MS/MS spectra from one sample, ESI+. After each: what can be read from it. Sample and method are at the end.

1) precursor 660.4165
50-100% | 59.050 [C3H7O+], 117.055 [C5H9O3+]
5-20% | 73.029 [C3H5O2+], 103.039 [C4H7O3+], 117.091 [C6H13O2+], 131.070 [C6H11O3+], 217.190, 217.216 [C13H29O2+]
0-5% | 89.060, 175.096, 303.327
Which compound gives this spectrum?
Ion C30H62NO14+, likely [M+NH4]+ of C30H58O14; structure open. Observed at 7.6 min.
Candidates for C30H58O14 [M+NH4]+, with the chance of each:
- CCOC(=O)CCOCCOCCOCCOCCOCCOCCOCCOCCOCCOCCC(=O)OC(C)(C)C 0.28
- CCOC(=O)CCOCCOCCOCCOCCOCCOCCOCCOCCOCCOCCOC1CCCCO1 0.06
- CC(C)(C)OC(=O)COCCOCCOCCOCCOCCOCCOCCOCCOCCOCC(=O)OC(C)(C)C 0.05
- something else 0.61

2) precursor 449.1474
50-100% | 86.061 [C4H8NO+], 286.027 [C15H9ClNO3+]
20-50% | 217.078 [C14H14Cl+]
5-20% | 136.879, 145.956, 258.031 [C14H9ClNO2+], 303.327, 318.052, 346.084 [C18H17ClNO4+], 364.093, 449.149 [C22H26ClN2O6+ (precursor)]
0-5% | 99.073, 199.102
Which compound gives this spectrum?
Ion C22H26ClN2O6+, likely [M+H]+ of C22H25ClN2O6; structure open. Observed at 7.6 min.
Candidates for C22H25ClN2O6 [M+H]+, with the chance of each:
- CCOC(=O)c1c(COCCNC(C)=O)nc(C)c(C(=O)OC)c1-c1ccccc1Cl (in silico) 0.20
- something else 0.80

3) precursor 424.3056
50-100% | 74.097 [C4H12N+]
20-50% | 101.060 [C5H9O2+]
5-20% | 57.070 [C4H9+], 91.085, 214.886, 353.111
What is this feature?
The ion is C24H42NO5+. Observed at 7.5 min.

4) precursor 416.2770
50-100% | 74.097
20-50% | 57.071 [C4H9+]
5-20% | 55.055 [C4H7+], 83.086 [C6H11+], 101.096 [C6H13O+], 143.010 [C2H8O5P+], 220.862, 243.099 [C8H20O6P+], 301.088, 303.321, 306.184, 326.834
Annotation?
The ion is C18H43NO7P+. Likely class: Organic phosphoric acids and derivatives. Observed at 7.4 min.

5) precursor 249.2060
50-100% | 59.050 [C3H7O+]
5-20% | 55.018 [C3H3O+], 57.071 [C4H9+], 203.142, 213.030
0-5% | 95.086, 115.111, 119.085, 159.020, 161.095, 175.112, 220.112, 231.041, 231.138
Which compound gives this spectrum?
Ion C13H29O4+, likely [M+H]+ of C13H28O4; structure open. Likely class: Organooxygen compounds. Observed at 7.2 min.

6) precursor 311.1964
50-100% | 223.144 [C12H19N2O2+ loss of C4H8O2], 311.197 [C16H27N2O4+ (precursor)]
20-50% | 138.128 [C9H16N+], 281.186 [C15H25N2O3+ loss of CH2O], 293.187 [C16H25N2O3+ loss of H2O]
5-20% | 82.065 [C5H8N+], 84.081 [C5H10N+], 112.076 [C6H10NO+], 114.091 [C6H12NO+], 130.087 [C6H12NO2+], 193.134 [C11H17N2O+], 255.169, 263.174, 293.155
Identity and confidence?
Ion C16H27N2O4+, likely [M+H]+ of C16H26N2O4; structure open. Observed at 7.4 min.
Candidates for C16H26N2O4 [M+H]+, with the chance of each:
- CC(C)CC1C(=O)N2CCCC2C2(O)OC(C(C)C)C(=O)N12 0.32
- CC(C)(O)C1COC(C2(C3=NC(C(C)(C)O)CO3)CCC2)=N1 0.04
- CCCC(C)C1(CC)C(=O)N(CC2CO2)C(=O)N1CC1CO1 0.03
- something else 0.61

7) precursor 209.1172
50-100% | 57.071 [C4H9+], 153.055 [C8H9O3+ loss of C4H8]
20-50% | 109.065 [C7H9O+], 209.115 [C12H17O3+ (precursor)]
5-20% | 95.086 [C7H11+], 107.086 [C8H11+], 149.132, 163.148, 191.047, 191.142
0-5% | 93.071 [C7H9+], 109.101, 181.101, 203.939
Annotation?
Ion C12H17O3+, likely [M+H]+ of C12H16O3; structure open. Likely class: Benzene and substituted derivatives. Observed at 7.4 min.

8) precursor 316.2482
50-100% | 57.071 [C4H9+], 71.086 [C5H11+], 88.040 [C3H6NO2+], 316.249 [C17H34NO4+ (precursor)]
20-50% | 60.045 [C2H6NO+], 85.101 [C6H13+], 102.055 [C4H8NO2+], 217.967
5-20% | 84.045 [C4H6NO+], 123.117 [C9H15+], 134.045 [C4H8NO4+], 256.226, 270.243 [C16H32NO2+ loss of CH2O2], 303.334
Identity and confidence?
The ion is C17H34NO4+. Likely class: Carboxylic acids and derivatives. Observed at 7.7 min.

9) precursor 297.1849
50-100% | 145.101 [C11H13+], 297.185 [C20H25O2+ (precursor)]
20-50% | 195.117 [C15H15+], 236.156 [C18H20+•], 251.179 [C19H23+ loss of CH2O2], 282.161 [C19H22O2+•]
5-20% | 93.070 [C7H9+], 107.086 [C8H11+], 131.086 [C10H11+], 157.101 [C12H13+], 169.101 [C13H13+], 181.101 [C14H13+], 209.132 [C16H17+ loss of C4H8O2], 237.165
Best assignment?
The ion is C20H25O2+. Likely class: Prenol lipids. Observed at 7.3 min.

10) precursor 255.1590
50-100% | 195.138 [C12H19O2+ loss of C2H4O2]
20-50% | 109.102 [C8H13+], 139.075 [C8H11O2+]
5-20% | 57.071 [C4H9+], 83.086 [C6H11+], 95.086 [C7H11+], 107.086 [C8H11+], 125.096 [C8H13O+], 135.081 [C9H11O+], 137.096 [C9H13O+], 149.133 [C11H17+], 151.148 [C11H19+], 167.143 [C11H19O+ loss of C3H4O3], 217.255
Best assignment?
Ion C14H23O4+, likely [M+H]+ of C14H22O4; structure open. Observed at 7.7 min.

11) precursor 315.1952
50-100% | 269.190 [C19H25O+ loss of CH2O2], 315.195 [C20H27O3+ (precursor)]
20-50% | 161.096 [C11H13O+], 213.127 [C15H17O+], 251.179 [C19H23+ loss of CH2O2 + H2O], 297.184 [C20H25O2+ loss of H2O]
5-20% | 145.101 [C11H13+], 149.096 [C10H13O+], 171.116, 185.132 [C14H17+], 195.117 [C15H15+], 209.132 [C16H17+], 241.194, 287.199
Annotation?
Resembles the [M+H-H2O]+ spectrum of 7-hydroxy-1,4a-dimethyl-9-oxo-7-propan-2-yl-2,3,4,4b,5,6,10,10a-octahydrophenanthrene-1-carboxylic acid (CC(C)C1(O)C=C2C(=O)CC3C(C)(C(=O)O)CCCC3(C)C2CC1, m/z 317.2111); the precursor differs by -H2. Ion formula C20H27O3+. The link is tentative. Observed at 7.6 min.

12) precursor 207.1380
50-100% | 147.117 [C11H15+ loss of C2H4O2], 180.081, 207.136 [C13H19O2+ (precursor)]
20-50% | 81.070 [C6H9+], 105.070 [C8H9+], 115.964, 119.086 [C9H11+ loss of C4H8O2], 133.101 [C10H13+ loss of C3H6O2], 161.132 [C12H17+ loss of CH2O2], 189.127 [C13H17O+ loss of H2O], 190.065, 191.072
5-20% | 91.054 [C7H7+], 161.096 [C11H13O+ loss of C2H6O]
Best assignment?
The ion is C13H19O2+. Observed at 7.5 min.

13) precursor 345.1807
50-100% | 135.080 [C9H11O+]
20-50% | 234.113 [C13H16NO3+]
5-20% | 173.097 [C12H13O+], 218.979
0-5% | 74.097, 81.071, 95.086 [C7H11+], 107.049 [C7H7O+], 107.086, 131.085, 161.096 [C11H13O+], 253.158, 299.166, 327.194
What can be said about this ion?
The ion is C19H25N2O4+. Observed at 7.6 min.

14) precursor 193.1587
50-100% | 69.034 [C4H5O+], 193.159 [C13H21O+ (precursor)]
20-50% | 81.071 [C6H9+], 93.070 [C7H9+], 95.086 [C7H11+ loss of C6H10O], 105.070 [C8H9+ loss of C5H12O], 107.086 [C8H11+ loss of C5H10O], 109.101 [C8H13+ loss of C5H8O], 111.081 [C7H11O+ loss of C6H10], 119.086 [C9H11+ loss of C4H10O], 133.101 [C10H13+ loss of C3H8O], 147.117 [C11H15+ loss of C2H6O], 175.148 [C13H19+ loss of H2O]
5-20% | 137.096 [C9H13O+ loss of C4H8]
What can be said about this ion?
The ion is C13H21O+. May be an in-source fragment. Observed at 7.5 min.

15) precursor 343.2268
50-100% | 169.101 [C13H13+], 225.164 [C17H21+], 297.221 [C21H29O+ loss of CH2O2]
20-50% | 95.086 [C7H11+], 177.127 [C12H17O+], 223.148 [C17H19+], 241.158 [C17H21O+], 279.210 [C21H27+ loss of CH2O2 + H2O], 325.214
5-20% | 73.065 [C4H9O+], 115.075 [C6H11O2+], 143.085 [C11H11+], 155.085 [C12H11+], 183.117 [C14H15+]
What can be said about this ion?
The ion is C22H31O3+. Observed at 7.5 min.

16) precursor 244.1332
50-100% | 212.107 [C14H14NO+ loss of CH4O], 244.133 [C15H18NO2+ (precursor)]
20-50% | 86.061 [C4H8NO+], 142.159, 184.112 [C13H14N+ loss of C2H4O2]
5-20% | 156.081 [C11H10N+ loss of C4H8O2], 184.170, 194.097 [C14H12N+ loss of CH6O2], 202.180, 218.933, 226.180
0-5% | 57.071 [C4H9+], 71.086 [C5H11+], 130.065 [C9H8N+]
Identity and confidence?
The ion is C15H18NO2+. Observed at 7.4 min.

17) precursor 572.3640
50-100% | 59.050 [C3H7O+], 131.070 [C6H11O3+]
5-20% | 103.076 [C5H11O2+], 117.055 [C5H9O3+]
0-5% | 57.034, 73.029 [C3H5O2+], 74.097, 85.065, 99.081, 117.091 [C6H13O2+], 175.133, 189.112, 219.146
What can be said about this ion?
Ion C26H54NO12+, likely [M+NH4]+ of C26H50O12; structure open. Observed at 7.5 min.

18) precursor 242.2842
50-100% | 242.284 [C16H36N+ (precursor)]
20-50% | 57.071 [C4H9+], 71.086 [C5H11+]
5-20% | 130.159 [C8H20N+]
0-5% | 55.055, 56.050, 81.034, 98.984, 105.870, 109.093
Annotation?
The ion is C16H36N+. Likely class: Organonitrogen compounds. Observed at 7.4 min.

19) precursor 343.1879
50-100% | 57.071 [C4H9+]
20-50% | 55.055 [C4H7+], 98.985 [H4O4P+], 101.097 [C6H13O+], 143.011 [C2H8O5P+]
5-20% | 59.050 [C3H7O+], 83.086 [C6H11+], 125.000 [C2H6O4P+], 199.073 [C6H16O5P+], 218.175, 243.099 [C8H20O6P+]
0-5% | 89.060, 297.186, 311.195
Identity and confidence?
Ion C14H32O7P+, likely [M+H]+ of C14H31O7P; structure open. Likely class: Organic phosphoric acids and derivatives. Observed at 7.4 min.
Candidates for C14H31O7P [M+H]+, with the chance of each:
- bis(2-butoxyethyl) 2-hydroxyethyl phosphate, CCCCOCCOP(=O)(OCCO)OCCOCCCC 0.30
- CCCCOCCOCCOP(=O)(O)OCCOCCCC (in silico) 0.11
- something else 0.59

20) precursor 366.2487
50-100% | 57.034 [C3H5O+]
20-50% | 59.050 [C3H7O+], 74.097
5-20% | 69.071 [C5H9+], 81.070 [C6H9+], 99.081 [C6H11O+], 115.075 [C6H11O2+], 117.055 [C5H9O3+], 157.122 [C9H17O2+], 331.151
0-5% | 54.026, 101.096 [C6H13O+], 159.117 [C12H15+], 184.810
Which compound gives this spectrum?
The ion is C17H36NO7+. Observed at 7.1 min.

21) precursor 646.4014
50-100% | 59.050 [C3H7O+], 117.055 [C5H9O3+]
5-20% | 73.029 [C3H5O2+], 74.097, 87.045 [C4H7O2+], 89.060 [C4H9O2+], 99.044 [C5H7O2+], 103.040 [C4H7O3+], 113.060 [C6H9O2+], 117.091 [C6H13O2+], 131.070 [C6H11O3+], 133.086 [C6H13O3+], 175.096 [C8H15O4+], 221.018
Best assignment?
Ion C29H60NO14+, likely [M+NH4]+ of C29H56O14; structure open. Likely class: Carboxylic acids and derivatives. Observed at 7.1 min.
Candidates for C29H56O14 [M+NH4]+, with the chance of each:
- COC(=O)CCOCCOCCOCCOCCOCCOCCOCCOCCOCCOCCC(=O)OC(C)(C)C 0.35
- CCOC(=O)CCOCCOCCOCCOCCOCCOCCOCCOCCOCCOCC(=O)OC(C)(C)C 0.05
- COC(=O)CCOCCOCCOCCOCCOCCOCCOCCOCCOCCOCCOC1CCCCO1 0.03
- something else 0.57

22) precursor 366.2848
50-100% | 57.034 [C3H5O+]
20-50% | 59.050 [C3H7O+], 74.097, 157.122 [C9H17O2+]
5-20% | 81.070 [C6H9+], 87.875, 99.081 [C6H11O+], 103.039 [C4H7O3+], 115.076 [C6H11O2+], 167.143 [C11H19O+], 211.169, 285.358, 303.320
0-5% | 157.109
Which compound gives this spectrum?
The ion is C18H40NO6+. Observed at 7.5 min.

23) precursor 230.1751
50-100% | 72.045 [C3H6NO+]
20-50% | 170.154 [C10H20NO+ loss of C2H4O2], 212.165 [C12H22NO2+ loss of H2O]
5-20% | 55.019 [C3H3O+], 57.071 [C4H9+], 71.086 [C5H11+], 100.040 [C4H6NO2+], 230.175 [C12H24NO3+ (precursor)]
0-5% | 60.045, 69.071 [C5H9+], 90.056, 142.159, 158.154, 202.180
What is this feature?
Ion C12H24NO3+, likely [M+H]+ of C12H23NO3; structure open. Observed at 7.3 min.

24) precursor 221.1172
50-100% | 133.101 [C10H13+ loss of C3H4O3], 175.112 [C12H15O+ loss of CH2O2]
5-20% | 73.047, 91.058, 95.086 [C7H11+], 105.070 [C8H9+], 107.086 [C8H11+], 119.086 [C9H11+], 121.101 [C9H13+], 147.117 [C11H15+ loss of C2H2O3], 161.133, 175.147, 203.179, 221.114
What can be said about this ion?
Ion C13H17O3+, likely [M+H]+ of C13H16O3; structure open. Observed at 7.1 min.
Candidates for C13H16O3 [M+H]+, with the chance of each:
- 1-Oxo-ibuprofen, CC(C)C(=O)c1ccc(C(C)C(=O)O)cc1 0.06
- 2-oxo-3-(4-propylphenyl)butanoic acid, CCCc1ccc(C(C)C(=O)C(=O)O)cc1 0.05
- something else 0.89

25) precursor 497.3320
50-100% | 59.050 [C3H7O+]
20-50% | 131.070 [C6H11O3+]
5-20% | 74.097, 103.075 [C5H11O2+], 117.055 [C5H9O3+], 117.091 [C6H13O2+]
0-5% | 57.034, 73.065, 76.885, 109.065, 150.052, 161.131
Annotation?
The ion is C24H49O10+. Observed at 7.1 min.

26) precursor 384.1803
50-100% | 193.101 [C15H13+], 266.154 [C18H20NO+]
5-20% | 74.097, 100.040 [C4H6NO2+], 165.070 [C13H9+], 167.085 [C13H11+ from *Cc1ccc(-c2ccccc2)cc1], 179.085 [C14H11+], 221.132 [C17H17+]
0-5% | 69.071 [C5H9+], 98.061 [C5H8NO+], 101.023 [C4H5O3+ from *C(=O)CCC(=O)O], 143.118, 178.078, 320.164 [C21H22NO2+ loss of CH2O2 + H2O]
What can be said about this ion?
Level 2: Sacubitrilat | C22H25NO5 | [M+H]+ | CC(CC(Cc1ccc(-c2ccccc2)cc1)NC(=O)CCC(=O)O)C(=O)O Isomers are not excluded. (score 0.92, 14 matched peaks). Observed at 7.6 min.

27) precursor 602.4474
50-100% | 59.050 [C3H7O+]
5-20% | 57.034 [C3H5O+], 103.076 [C5H11O2+], 117.091 [C6H13O2+]
0-5% | 56.890, 60.896, 73.029, 74.097, 101.060, 161.117, 175.133, 291.332, 303.336, 471.213
What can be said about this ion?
Ion C29H64NO11+, likely [M+NH4]+ of C29H60O11; structure open. Likely class: Organooxygen compounds. Observed at 7.7 min.
Candidates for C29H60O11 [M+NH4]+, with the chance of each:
- CC(O)COC(C)COC(C)COC(C)COC(C)COC(C)COC(C)COC(C)COC(C)COCCO (in silico) 0.13
- CC(CO)OCC(C)OCC(C)OCC(C)OCC(C)OCC(C)OCC(C)OCC(C)OCC(C)OCCO (in silico) 0.09
- CCOCC(O)COC(C)COC(C)COC(C)COC(C)COC(C)COC(C)COC(C)COC(C)CO 0.04
- something else 0.74

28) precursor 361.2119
50-100% | 86.060 [C4H8NO+], 128.071 [C6H10NO2+]
20-50% | 57.071 [C4H9+], 135.044 [C8H7O2+], 195.113 [C10H15N2O2+]
5-20% | 95.086 [C7H11+], 110.060 [C6H8NO+], 127.063, 153.054 [C8H9O3+], 168.102 [C9H14NO2+], 191.106 [C12H15O2+], 220.095, 297.184, 303.326
Which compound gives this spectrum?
The ion is C20H29N2O4+. Observed at 7.6 min.

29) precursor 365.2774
50-100% | 126.053 [C4H9NNaO2+], 240.232 [C15H30NO+], 262.214 [C15H29NNaO+], 307.272 [C17H36N2NaO+ loss of C2H2O2], 365.277 [C19H38N2NaO3+ (precursor)]
0-5% | 81.070, 95.086 [C7H11+], 109.102 [C8H13+], 119.085, 121.101, 123.117, 183.174, 262.183, 307.313
Identity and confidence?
[M+Na]+ of C19H38N2O3: Lauramidopropyl betaine, CCCCCCCCCCCC(=O)NCCC[N+](C)(C)CC(=O)[O-], or an isomer much like it. Likely class: Carboxylic acids and derivatives. Observed at 7.7 min.
Candidates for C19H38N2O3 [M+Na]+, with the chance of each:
- Lauramidopropyl betaine, CCCCCCCCCCCC(=O)NCCC[N+](C)(C)CC(=O)[O-] 0.94
- something else 0.06

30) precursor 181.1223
50-100% | 181.122 [C11H17O2+ (precursor)]
20-50% | 135.117 [C10H15+ loss of CH2O2], 163.112 [C11H15O+ loss of H2O]
5-20% | 93.070 [C7H9+ loss of C4H8O2], 95.086 [C7H11+ loss of C4H6O2], 107.086 [C8H11+ loss of C3H6O2], 121.101 [C9H13+ loss of C2H4O2], 139.075 [C8H11O2+ loss of C3H6], 145.101 [C11H13+ loss of 2 H2O]
0-5% | 79.055 [C6H7+], 81.070 [C6H9+], 119.086 [C9H11+ loss of C2H6O2], 123.080 [C8H11O+ loss of C3H6O], 125.060 [C7H9O2+ loss of C4H8]
Which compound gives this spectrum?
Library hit: Dihydroactinidiolide; C11H16O2; [M+H]+; CC1(C)CCCC2(C)OC(=O)C=C12. No standard was run, so an isomer is possible. Belongs to Organoheterocyclic compounds / Benzofurans. Observed at 7.1 min.

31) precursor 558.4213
50-100% | 59.050 [C3H7O+]
20-50% | 117.091 [C6H13O2+]
5-20% | 57.034 [C3H5O+], 175.133 [C9H19O3+], 217.141
0-5% | 74.097, 87.045, 99.081, 115.075 [C6H11O2+], 146.835, 171.082, 233.174, 303.328
Which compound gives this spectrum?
Best structure, with high confidence: PPG (9), CC(O)COC(C)COC(C)COC(C)COC(C)COC(C)COC(C)COC(C)COC(C)CO (C27H56O10, [M+NH4]+). Likely class: Organooxygen compounds. Observed at 7.7 min.
Candidates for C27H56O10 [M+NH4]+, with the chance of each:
- PPG (9), CC(O)COC(C)COC(C)COC(C)COC(C)COC(C)COC(C)COC(C)COC(C)CO 0.97
- something else 0.03

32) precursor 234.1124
50-100% | 135.081 [C9H11O+ loss of C4H5NO2], 173.096 [C12H13O+ loss of CH3NO2]
20-50% | 56.050 [C3H6N+], 74.024 [C2H4NO2+], 145.101 [C11H13+ loss of C2H3NO3], 147.081 [C10H11O+ loss of C3H5NO2], 161.096 [C11H13O+ loss of C2H3NO2], 234.112 [C13H16NO3+ (precursor)]
5-20% | 73.029, 100.040 [C4H6NO2+], 107.050 [C7H7O+], 117.070 [C9H9+], 145.065 [C10H9O+ loss of C3H7NO2], 155.086 [C12H11+ loss of CH5NO3]
What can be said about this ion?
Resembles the [M+H]+ spectrum of Metaxalone (Cc1cc(C)cc(OCC2CNC(=O)O2)c1, m/z 222.1125); the precursor differs by +C. That gives C13H15NO3 ([M+H]+). The scaffold is a hypothesis. Observed at 7.6 min.

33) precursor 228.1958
50-100% | 95.086 [C7H11+], 109.101 [C8H13+]
20-50% | 55.055 [C4H7+], 67.055 [C5H7+], 69.071 [C5H9+], 81.070 [C6H9+], 83.086 [C6H11+], 97.102 [C7H13+], 175.148 [C13H19+ loss of 2 H2O + NH3]
5-20% | 93.070 [C7H9+], 119.086 [C9H11+], 123.117 [C9H15+], 133.101 [C10H13+ loss of C3H13NO2], 193.158 [C13H21O+ loss of H2O + NH3]
What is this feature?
The ion is C13H26NO2+. Likely class: Fatty Acyls. Observed at 7.5 min.

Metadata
Source given for the study: environmental samples
Acquired on: Q Exactive HF
Preparation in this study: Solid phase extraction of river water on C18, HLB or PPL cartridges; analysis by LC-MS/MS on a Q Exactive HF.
Sample metadata: extract: HLB solid phase extraction; material: river water dissolved organic matter
Project: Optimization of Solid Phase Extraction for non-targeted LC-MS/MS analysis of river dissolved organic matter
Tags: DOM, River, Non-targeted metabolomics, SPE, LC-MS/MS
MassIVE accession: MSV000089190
